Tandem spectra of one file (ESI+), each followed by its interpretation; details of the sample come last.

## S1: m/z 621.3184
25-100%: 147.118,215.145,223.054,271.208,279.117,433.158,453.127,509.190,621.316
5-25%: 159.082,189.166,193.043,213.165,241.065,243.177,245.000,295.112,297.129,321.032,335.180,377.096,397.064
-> Ion C33H51O7P2+, likely [M+H]+ of C33H50O7P2; structure open. Likely class: Benzene and substituted derivatives. Confidence 0.94. RT 464 s.
Fragment ions: 147.118 = C11H15+ | 159.082 = C11H11O+ | 189.166 = C14H21+ | 213.165 = C16H21+ | 215.145 = C15H19O+ | 241.065 = C11H14O4P+ | 243.177 = C17H23O+ | 271.208 = C19H27O+ | 377.096 = C15H23O7P2+ | 397.064 = C17H19O7P2+ | 433.158 = C19H31O7P2+ | 453.127 = C21H27O7P2+ | 509.190 = C25H35O7P2+ | 621.316 = precursor
Chance of each structure for C33H50O7P2 [M+H]+: 30% CC(C)(C)c1ccc(OP2OCC3(CO2)COP(=O)(Oc2ccc(C(C)(C)C)cc2C(C)(C)C)OC3)c(C(C)(C)C)c1 | 4% CC(C)(C)c1ccc(OP2(=O)OCC3(CO2)COP(=O)(c2ccc(C(C)(C)C)cc2C(C)(C)C)OC3)c(C(C)(C)C)c1 (in silico) | 66% none of these

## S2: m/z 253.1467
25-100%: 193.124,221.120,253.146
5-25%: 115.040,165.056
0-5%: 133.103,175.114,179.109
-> Ion C14H21O4+, likely [M+H]+ of C14H20O4; structure open. Confidence 0.96. RT 488 s.
Fragment ions: 115.040 = C5H7O3+ | 133.103 = C10H13+ | 165.056 = C9H9O3+ (loss of C5H12O) | 179.109 = C11H15O2+ (loss of C3H6O2) | 193.124 = C12H17O2+ (loss of C2H4O2) | 221.120 = C13H17O3+ (loss of CH4O) | 253.146 = precursor
Chance of each structure for C14H20O4 [M+H]+: 9% COC(=O)CCC(=O)C1=C(C)C(=O)CCC1(C)C (in silico) | 7% COC(=O)C1(C)CC2C(=O)CC1(C)C(=O)C2(C)C | 84% none of these

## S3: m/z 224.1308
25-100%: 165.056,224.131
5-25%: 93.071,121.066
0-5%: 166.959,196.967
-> The ion is C12H18NO3+. Confidence 1.00. RT 62 s.
Fragment ions: 93.071 = C7H9+ | 121.066 = C8H9O+ | 165.056 = C9H9O3+ (loss of C3H9N) | 224.131 = precursor

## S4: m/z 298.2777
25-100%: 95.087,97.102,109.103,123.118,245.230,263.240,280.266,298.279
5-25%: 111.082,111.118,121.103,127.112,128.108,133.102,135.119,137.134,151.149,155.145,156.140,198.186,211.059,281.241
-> The ion is C18H36NO2+. Confidence 0.97. RT 589 s.
Fragment ions: 95.087 = C7H11+ | 97.102 = C7H13+ | 109.103 = C8H13+ | 111.082 = C7H11O+ | 111.118 = C8H15+ | 121.103 = C9H13+ | 123.118 = C9H15+ | 127.112 = C8H15O+ | 128.108 = C7H14NO+ | 133.102 = C10H13+ | 135.119 = C10H15+ | 137.134 = C10H17+ | 151.149 = C11H19+ | 155.145 = C10H19O+ | 156.140 = C9H18NO+ | 198.186 = C12H24NO+ | 245.230 = C18H29+ (loss of 2 H2O + NH3) | 263.240 = C18H31O+ (loss of H2O + NH3) | 280.266 = C18H34NO+ (loss of H2O) | 298.279 = precursor

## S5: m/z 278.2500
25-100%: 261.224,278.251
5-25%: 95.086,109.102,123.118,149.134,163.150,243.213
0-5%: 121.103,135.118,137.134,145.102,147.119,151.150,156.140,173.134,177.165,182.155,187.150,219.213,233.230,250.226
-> The ion is C18H32NO+. Confidence 0.99. RT 333 s.
Fragment ions: 95.086 = C7H11+ | 109.102 = C8H13+ | 121.103 = C9H13+ | 123.118 = C9H15+ | 135.118 = C10H15+ | 137.134 = C10H17+ | 147.119 = C11H15+ | 149.134 = C11H17+ | 151.150 = C11H19+ | 163.150 = C12H19+ | 177.165 = C13H21+ | 219.213 = C16H27+ (loss of C2H5NO) | 233.230 = C17H29+ (loss of CH3NO) | 243.213 = C18H27+ (loss of H2O + NH3) | 261.224 = C18H29O+ (loss of NH3) | 278.251 = precursor

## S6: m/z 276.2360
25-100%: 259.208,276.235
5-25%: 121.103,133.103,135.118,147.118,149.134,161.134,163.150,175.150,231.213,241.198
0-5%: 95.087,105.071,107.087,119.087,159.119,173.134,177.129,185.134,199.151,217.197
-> The ion is C18H30NO+. Confidence 0.98. RT 111 s.
Fragment ions: 95.087 = C7H11+ | 105.071 = C8H9+ | 107.087 = C8H11+ | 119.087 = C9H11+ | 121.103 = C9H13+ | 133.103 = C10H13+ | 135.118 = C10H15+ | 147.118 = C11H15+ | 149.134 = C11H17+ | 159.119 = C12H15+ | 161.134 = C12H17+ | 163.150 = C12H19+ | 173.134 = C13H17+ | 175.150 = C13H19+ | 177.129 = C12H17O+ (loss of C6H13N) | 199.151 = C15H19+ (loss of C3H11NO) | 217.197 = C16H25+ (loss of C2H5NO) | 231.213 = C17H27+ (loss of CH3NO) | 241.198 = C18H25+ (loss of H2O + NH3) | 259.208 = C18H27O+ (loss of NH3) | 276.235 = precursor

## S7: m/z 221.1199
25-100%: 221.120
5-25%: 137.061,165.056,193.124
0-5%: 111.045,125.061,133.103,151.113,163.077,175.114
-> Ion C13H17O3+, likely [M+H]+ of C13H16O3; structure open. Confidence 0.95. RT 596 s.
Fragment ions: 125.061 = C7H9O2+ (loss of C6H8O) | 133.103 = C10H13+ (loss of C3H4O3) | 137.061 = C8H9O2+ (loss of C5H8O) | 151.113 = C10H15O+ (loss of C3H2O2) | 165.056 = C9H9O3+ (loss of C4H8) | 175.114 = C12H15O+ (loss of CH2O2) | 193.124 = C12H17O2+ (loss of CO) | 221.120 = precursor
Chance of each structure for C13H16O3 [M+H]+: 11% 8-methoxy-2,2-dimethyl-3,4-dihydrochromene-6-carbaldehyde, COc1cc(C=O)cc2c1OC(C)(C)CC2 | 4% 7-methoxy-2,2-dimethyl-3,4-dihydrochromene-6-carbaldehyde, COc1cc2c(cc1C=O)CCC(C)(C)O2 | 3% 2-hydroxy-4-methoxy-5-(2-methylbut-3-en-2-yl)benzaldehyde, C=CC(C)(C)c1cc(C=O)c(O)cc1OC | 82% none of these

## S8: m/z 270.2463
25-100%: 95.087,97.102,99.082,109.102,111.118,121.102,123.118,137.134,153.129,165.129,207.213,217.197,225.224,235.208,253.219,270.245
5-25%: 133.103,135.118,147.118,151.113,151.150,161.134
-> The ion is C16H32NO2+. Confidence 0.99. RT 494 s.
Fragment ions: 95.087 = C7H11+ | 97.102 = C7H13+ | 99.082 = C6H11O+ | 109.102 = C8H13+ | 111.118 = C8H15+ | 121.102 = C9H13+ | 123.118 = C9H15+ | 133.103 = C10H13+ | 135.118 = C10H15+ | 137.134 = C10H17+ | 147.118 = C11H15+ | 151.150 = C11H19+ | 153.129 = C10H17O+ | 207.213 = C15H27+ (loss of CH5NO2) | 217.197 = C16H25+ (loss of 2 H2O + NH3) | 225.224 = C15H29O+ (loss of CH3NO) | 235.208 = C16H27O+ (loss of H2O + NH3) | 253.219 = C16H29O2+ (loss of NH3) | 270.245 = precursor

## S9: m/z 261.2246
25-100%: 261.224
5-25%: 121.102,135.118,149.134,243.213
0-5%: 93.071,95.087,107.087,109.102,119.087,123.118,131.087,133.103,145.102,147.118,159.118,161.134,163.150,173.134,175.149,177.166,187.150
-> The ion is C18H29O+. Confidence 1.00. RT 506 s.
Fragment ions: 93.071 = C7H9+ | 95.087 = C7H11+ | 107.087 = C8H11+ | 109.102 = C8H13+ | 119.087 = C9H11+ | 121.102 = C9H13+ | 123.118 = C9H15+ | 131.087 = C10H11+ | 133.103 = C10H13+ | 135.118 = C10H15+ | 145.102 = C11H13+ | 147.118 = C11H15+ | 149.134 = C11H17+ | 159.118 = C12H15+ | 161.134 = C12H17+ | 163.150 = C12H19+ (loss of C6H10O) | 173.134 = C13H17+ (loss of C5H12O) | 175.149 = C13H19+ (loss of C5H10O) | 177.166 = C13H21+ (loss of C5H8O) | 187.150 = C14H19+ (loss of C4H10O) | 243.213 = C18H27+ (loss of H2O) | 261.224 = precursor

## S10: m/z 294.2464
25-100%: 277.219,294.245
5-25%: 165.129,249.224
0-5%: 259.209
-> Ion formula probably C18H32NO2+. Confidence 0.80. RT 169 s.
Fragment ions: 165.129 = C11H17O+ | 249.224 = C17H29O+ (loss of CH3NO) | 259.209 = C18H27O+ (loss of H2O + NH3) | 277.219 = C18H29O2+ (loss of NH3) | 294.245 = precursor

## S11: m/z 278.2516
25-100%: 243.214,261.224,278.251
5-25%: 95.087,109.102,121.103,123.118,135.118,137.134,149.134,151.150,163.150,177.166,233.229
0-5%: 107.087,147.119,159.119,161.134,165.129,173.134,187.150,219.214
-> The ion is C18H32NO+. Confidence 0.98. RT 428 s.
Fragment ions: 95.087 = C7H11+ | 109.102 = C8H13+ | 121.103 = C9H13+ | 123.118 = C9H15+ | 135.118 = C10H15+ | 137.134 = C10H17+ | 147.119 = C11H15+ | 149.134 = C11H17+ | 151.150 = C11H19+ | 161.134 = C12H17+ | 163.150 = C12H19+ | 177.166 = C13H21+ | 219.214 = C16H27+ (loss of C2H5NO) | 233.229 = C17H29+ (loss of CH3NO) | 243.214 = C18H27+ (loss of H2O + NH3) | 261.224 = C18H29O+ (loss of NH3) | 278.251 = precursor

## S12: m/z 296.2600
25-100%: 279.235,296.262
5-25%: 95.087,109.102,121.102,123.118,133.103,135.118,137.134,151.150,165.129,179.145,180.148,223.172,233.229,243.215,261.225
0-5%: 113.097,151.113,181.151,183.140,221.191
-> The ion is C18H34NO2+. Confidence 1.00. RT 594 s.
Fragment ions: 95.087 = C7H11+ | 109.102 = C8H13+ | 113.097 = C7H13O+ | 121.102 = C9H13+ | 123.118 = C9H15+ | 133.103 = C10H13+ | 135.118 = C10H15+ | 137.134 = C10H17+ | 151.113 = C10H15O+ | 151.150 = C11H19+ | 165.129 = C11H17O+ | 179.145 = C12H19O+ | 183.140 = C11H19O2+ | 221.191 = C15H25O+ (loss of C3H9NO) | 223.172 = C14H23O2+ (loss of C4H11N) | 233.229 = C17H29+ (loss of CH5NO2) | 243.215 = C18H27+ (loss of 2 H2O + NH3) | 261.225 = C18H29O+ (loss of H2O + NH3) | 279.235 = C18H31O2+ (loss of NH3) | 296.262 = precursor

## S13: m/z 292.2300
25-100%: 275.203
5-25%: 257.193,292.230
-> The ion is C18H30NO2+. Confidence 1.00. RT 42 s.
Fragment ions: 257.193 = C18H25O+ (loss of H2O + NH3) | 275.203 = C18H27O2+ (loss of NH3) | 292.230 = precursor
Chance of each structure for C18H26O2 [M+NH4]+: 10% Nandrolone, CC12CCC3C4CCC(=O)C=C4CCC3C1CCC2O | 3% (5alpha)-Estrane-3,17-dione, CC12CCC3C4CCC(=O)CC4CCC3C1CCC2=O | 87% none of these

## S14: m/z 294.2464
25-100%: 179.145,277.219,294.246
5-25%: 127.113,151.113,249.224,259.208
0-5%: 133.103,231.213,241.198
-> The ion is C18H32NO2+. Confidence 1.00. RT 363 s.
Fragment ions: 127.113 = C8H15O+ | 151.113 = C10H15O+ | 179.145 = C12H19O+ | 249.224 = C17H29O+ (loss of CH3NO) | 259.208 = C18H27O+ (loss of H2O + NH3) | 277.219 = C18H29O2+ (loss of NH3) | 294.246 = precursor

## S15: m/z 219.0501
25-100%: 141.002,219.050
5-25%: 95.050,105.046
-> Ion C12H11O2S+, likely [M+H]+ of C12H10O2S; structure open. Confidence 0.98. RT 338 s.
Fragment ions: 95.050 = C6H7O+ | 141.002 = C6H5O2S+ (loss of C6H6) | 219.050 = precursor
Chance of each structure for C12H10O2S [M+H]+: 44% Diphenylsulfone, O=S(=O)(c1ccccc1)c1ccccc1 | 56% none of these

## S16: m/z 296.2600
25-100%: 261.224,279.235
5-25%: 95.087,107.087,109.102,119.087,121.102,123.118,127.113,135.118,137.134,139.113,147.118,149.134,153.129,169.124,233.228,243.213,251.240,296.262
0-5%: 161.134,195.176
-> The ion is C18H34NO2+. Confidence 1.00. RT 342 s.
Fragment ions: 95.087 = C7H11+ | 107.087 = C8H11+ | 109.102 = C8H13+ | 119.087 = C9H11+ | 121.102 = C9H13+ | 123.118 = C9H15+ | 127.113 = C8H15O+ | 135.118 = C10H15+ | 137.134 = C10H17+ | 139.113 = C9H15O+ | 147.118 = C11H15+ | 149.134 = C11H17+ | 153.129 = C10H17O+ | 161.134 = C12H17+ | 169.124 = C10H17O2+ | 195.176 = C13H23O+ | 233.228 = C17H29+ (loss of CH5NO2) | 243.213 = C18H27+ (loss of 2 H2O + NH3) | 251.240 = C17H31O+ (loss of CH3NO) | 261.224 = C18H29O+ (loss of H2O + NH3) | 279.235 = C18H31O2+ (loss of NH3) | 296.262 = precursor

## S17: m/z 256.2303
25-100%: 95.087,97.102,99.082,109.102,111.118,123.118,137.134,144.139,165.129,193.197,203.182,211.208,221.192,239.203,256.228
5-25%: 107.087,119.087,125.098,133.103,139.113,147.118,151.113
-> The ion is C15H30NO2+. Confidence 0.98. RT 51 s.
Fragment ions: 95.087 = C7H11+ | 97.102 = C7H13+ | 99.082 = C6H11O+ | 107.087 = C8H11+ | 109.102 = C8H13+ | 111.118 = C8H15+ | 119.087 = C9H11+ | 123.118 = C9H15+ | 125.098 = C8H13O+ | 133.103 = C10H13+ | 137.134 = C10H17+ | 139.113 = C9H15O+ | 193.197 = C14H25+ (loss of CH5NO2) | 203.182 = C15H23+ (loss of 2 H2O + NH3) | 211.208 = C14H27O+ (loss of CH3NO) | 221.192 = C15H25O+ (loss of H2O + NH3) | 239.203 = C15H27O2+ (loss of NH3) | 256.228 = precursor

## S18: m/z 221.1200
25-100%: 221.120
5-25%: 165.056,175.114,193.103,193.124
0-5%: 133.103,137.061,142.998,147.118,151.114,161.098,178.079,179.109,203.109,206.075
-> Ion C13H17O3+, likely [M+H]+ of C13H16O3; structure open. Confidence 0.90. RT 490 s.
Fragment ions: 133.103 = C10H13+ (loss of C3H4O3) | 137.061 = C8H9O2+ (loss of C5H8O) | 151.114 = C10H15O+ (loss of C3H2O2) | 161.098 = C11H13O+ (loss of C2H4O2) | 165.056 = C9H9O3+ (loss of C4H8) | 175.114 = C12H15O+ (loss of CH2O2) | 179.109 = C11H15O2+ (loss of C2H2O) | 193.124 = C12H17O2+ (loss of CO) | 203.109 = C13H15O2+ (loss of H2O) | 221.120 = precursor
Chance of each structure for C13H16O3 [M+H]+: 10% 8-methoxy-2,2-dimethyl-3,4-dihydrochromene-6-carbaldehyde, COc1cc(C=O)cc2c1OC(C)(C)CC2 | 4% 7-methoxy-2,2-dimethyl-3,4-dihydrochromene-6-carbaldehyde, COc1cc2c(cc1C=O)CCC(C)(C)O2 | 3% 2-hydroxy-4-methoxy-5-(2-methylbut-3-en-2-yl)benzaldehyde, C=CC(C)(C)c1cc(C=O)c(O)cc1OC | 83% none of these

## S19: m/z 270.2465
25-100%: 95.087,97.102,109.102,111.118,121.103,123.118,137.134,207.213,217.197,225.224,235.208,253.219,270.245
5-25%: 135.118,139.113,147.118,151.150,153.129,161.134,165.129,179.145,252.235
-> The ion is C16H32NO2+. Confidence 0.99. RT 433 s.
Fragment ions: 95.087 = C7H11+ | 97.102 = C7H13+ | 109.102 = C8H13+ | 111.118 = C8H15+ | 121.103 = C9H13+ | 123.118 = C9H15+ | 135.118 = C10H15+ | 137.134 = C10H17+ | 139.113 = C9H15O+ | 147.118 = C11H15+ | 151.150 = C11H19+ | 153.129 = C10H17O+ | 207.213 = C15H27+ (loss of CH5NO2) | 217.197 = C16H25+ (loss of 2 H2O + NH3) | 225.224 = C15H29O+ (loss of CH3NO) | 235.208 = C16H27O+ (loss of H2O + NH3) | 252.235 = C16H30NO+ (loss of H2O) | 253.219 = C16H29O2+ (loss of NH3) | 270.245 = precursor

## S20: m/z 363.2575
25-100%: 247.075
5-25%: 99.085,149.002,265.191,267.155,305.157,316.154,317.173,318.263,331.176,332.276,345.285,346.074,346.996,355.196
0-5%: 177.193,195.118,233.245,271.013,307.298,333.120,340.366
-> Unassigned. RT 287 s.

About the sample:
Source: Mus musculus
Instrument: LTQ Orbitrap Velos
Preparation in this study: Lipid extraction from about 2x10^5 dendritic cells; LC-MS in positive ion mode on an LTQ Orbitrap Velos.
Sample: material: dendritic cells; method: lipidomics, positive mode, LTQ Orbitrap Velos; time: 8 h; treatment: mock inoculum
Project: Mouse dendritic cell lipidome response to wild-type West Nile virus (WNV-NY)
